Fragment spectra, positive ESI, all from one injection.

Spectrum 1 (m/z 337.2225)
320.1971 (2), 319.1859 (2), 292.2021 (100, C16H26N3O2+ (CH3NO lost)), 279.1569 (7), 277.1791 (1), 263.1615 (2), 259.0767 (2), 231.0806 (4), 221.1148 (2), 91.0541 (6, C7H7+)
Ion C17H29N4O3+; neutral C17H28N4O3, RDBE 6; structure open. Eluted at 343 s.

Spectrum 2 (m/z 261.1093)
261.1105 (100, C13H18NaO4+ precursor), 243.1383 (7), 233.1537 (6), 215.1434 (4), 215.1076 (2), 203.1429 (3), 201.1281 (2), 187.1119 (2, C13H15O+ (H3NaO3 lost)), 149.0599 (22, C9H9O2+ (C4H9NaO2 lost)), 139.0753 (2, C8H11O2+ (C5H7NaO2 lost))
Ion formula C13H18NaO4+; adduct and structure open. Another ion of the same compound would help confirm this. Eluted at 370 s.

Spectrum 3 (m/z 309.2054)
309.2059 (32, C18H29O4+ precursor), 277.1802 (7, C17H25O3+ (CH4O lost)), 273.1279 (6), 253.1438 (89, C14H21O4+ (C4H8 lost)), 221.1177 (100, C13H17O3+ (C5H12O lost)), 203.1073 (5), 193.1226 (11, C12H17O2+ (C6H12O2 lost)), 175.1121 (5, C12H15O+ (C6H14O3 lost)), 165.0549 (7, C9H9O3+ (C9H20O lost)), 115.0390 (30, C5H7O3+ (C13H22O lost))
Ion formula C18H29O4+; adduct and structure open. Eluted at 703 s.

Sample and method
Source: Homo sapiens
Mass spectrometer: LTQ Orbitrap Velos
Study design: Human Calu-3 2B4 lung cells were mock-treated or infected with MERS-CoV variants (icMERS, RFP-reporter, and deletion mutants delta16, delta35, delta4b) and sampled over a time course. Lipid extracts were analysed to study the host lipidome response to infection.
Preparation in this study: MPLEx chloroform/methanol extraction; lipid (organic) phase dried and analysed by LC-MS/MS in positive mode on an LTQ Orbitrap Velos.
Material: Calu-3 2B4 cells
Method: lipidomics, positive mode
Treatment: MERS-CoV delta16 mutant infection
Time: 7 hours
Data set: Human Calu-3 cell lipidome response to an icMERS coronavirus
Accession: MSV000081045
